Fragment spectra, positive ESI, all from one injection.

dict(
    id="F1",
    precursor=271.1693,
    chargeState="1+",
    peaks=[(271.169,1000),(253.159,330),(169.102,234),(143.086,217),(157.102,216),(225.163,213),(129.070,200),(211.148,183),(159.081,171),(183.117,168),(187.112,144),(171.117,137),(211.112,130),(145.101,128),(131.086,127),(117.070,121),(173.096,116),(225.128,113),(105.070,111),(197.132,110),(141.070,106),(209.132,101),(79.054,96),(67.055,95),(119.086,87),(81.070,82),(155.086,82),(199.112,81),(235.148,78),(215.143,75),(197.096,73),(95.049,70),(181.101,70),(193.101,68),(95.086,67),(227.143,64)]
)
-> The ion is C18H23O2+. Estimated probability 1.00. Observed at 223 s.
Peak assignments: 67.055 C5H7+; 79.054 C6H7+; 81.070 C6H9+; 95.049 C6H7O+; 95.086 C7H11+; 105.070 C8H9+; 117.070 C9H9+; 119.086 C9H11+; 129.070 C10H9+; 141.070 C11H9+; 143.086 C11H11+; 155.086 C12H11+; 157.102 C12H13+; 159.081 C11H11O+; 169.102 C13H13+; 171.117 C13H15+; 173.096 C12H13O+ loss of C6H10O; 181.101 C14H13+ loss of C4H10O2; 183.117 C14H15+ loss of C4H8O2; 187.112 C13H15O+ loss of C5H8O; 193.101 C15H13+ loss of C3H10O2; 197.096 C14H13O+ loss of C4H10O; 197.132 C15H17+ loss of C3H6O2; 199.112 C14H15O+ loss of C4H8O; 209.132 C16H17+ loss of C2H6O2; 211.112 C15H15O+ loss of C3H8O; 211.148 C16H19+ loss of C2H4O2; 215.143 C15H19O+ loss of C3H4O; 225.128 C16H17O+ loss of C2H6O; 225.163 C17H21+ loss of CH2O2; 227.143 C16H19O+ loss of C2H4O; 235.148 C18H19+ loss of 2 H2O; 253.159 C18H21O+ loss of H2O; 271.169 C18H23O2+ precursor

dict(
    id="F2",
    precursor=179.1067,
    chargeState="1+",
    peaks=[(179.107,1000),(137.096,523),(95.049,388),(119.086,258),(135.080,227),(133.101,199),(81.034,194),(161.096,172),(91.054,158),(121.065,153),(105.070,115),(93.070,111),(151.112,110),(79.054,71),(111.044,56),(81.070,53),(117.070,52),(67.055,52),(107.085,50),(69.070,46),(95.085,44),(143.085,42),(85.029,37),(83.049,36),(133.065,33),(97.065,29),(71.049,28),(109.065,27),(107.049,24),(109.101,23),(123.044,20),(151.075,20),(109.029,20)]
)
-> The ion is C11H15O2+. Estimated probability 1.00. Observed at 224 s.
Peak assignments: 67.055 C5H7+; 69.070 C5H9+; 71.049 C4H7O+; 79.054 C6H7+; 81.034 C5H5O+ loss of C6H10O; 81.070 C6H9+ loss of C5H6O2; 83.049 C5H7O+ loss of C6H8O; 85.029 C4H5O2+ loss of C7H10; 91.054 C7H7+ loss of C4H8O2; 93.070 C7H9+ loss of C4H6O2; 95.049 C6H7O+ loss of C5H8O; 95.085 C7H11+ loss of C4H4O2; 97.065 C6H9O+ loss of C5H6O; 105.070 C8H9+ loss of C3H6O2; 107.049 C7H7O+ loss of C4H8O; 107.085 C8H11+ loss of C3H4O2; 109.065 C7H9O+ loss of C4H6O; 109.101 C8H13+ loss of C3H2O2; 111.044 C6H7O2+ loss of C5H8; 117.070 C9H9+ loss of C2H6O2; 119.086 C9H11+ loss of C2H4O2; 121.065 C8H9O+ loss of C3H6O; 133.065 C9H9O+ loss of C2H6O; 135.080 C9H11O+ loss of C2H4O; 137.096 C9H13O+ loss of C2H2O; 143.085 C11H11+ loss of 2 H2O; 151.112 C10H15O+ loss of CO; 161.096 C11H13O+ loss of H2O; 179.107 C11H15O2+ precursor

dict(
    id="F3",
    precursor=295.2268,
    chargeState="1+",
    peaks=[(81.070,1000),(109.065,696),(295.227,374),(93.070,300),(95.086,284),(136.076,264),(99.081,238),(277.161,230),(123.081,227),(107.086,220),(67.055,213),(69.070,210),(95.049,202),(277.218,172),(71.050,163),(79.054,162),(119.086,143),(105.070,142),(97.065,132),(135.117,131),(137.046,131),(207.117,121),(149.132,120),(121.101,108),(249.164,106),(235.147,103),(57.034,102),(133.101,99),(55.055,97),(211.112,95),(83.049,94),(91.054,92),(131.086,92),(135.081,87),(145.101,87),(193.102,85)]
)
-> The ion is C18H31O3+. Estimated probability 1.00. Observed at 224 s.
Peak assignments: 55.055 C4H7+; 57.034 C3H5O+; 67.055 C5H7+; 69.070 C5H9+; 71.050 C4H7O+; 79.054 C6H7+; 81.070 C6H9+; 83.049 C5H7O+; 91.054 C7H7+; 93.070 C7H9+; 95.049 C6H7O+; 95.086 C7H11+; 97.065 C6H9O+; 99.081 C6H11O+; 105.070 C8H9+; 107.086 C8H11+; 109.065 C7H9O+; 119.086 C9H11+; 123.081 C8H11O+; 135.081 C9H11O+; 149.132 C11H17+; 295.227 C18H31O3+ precursor

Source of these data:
Source given for the study: environmental samples
MS platform: Q Exactive
Method: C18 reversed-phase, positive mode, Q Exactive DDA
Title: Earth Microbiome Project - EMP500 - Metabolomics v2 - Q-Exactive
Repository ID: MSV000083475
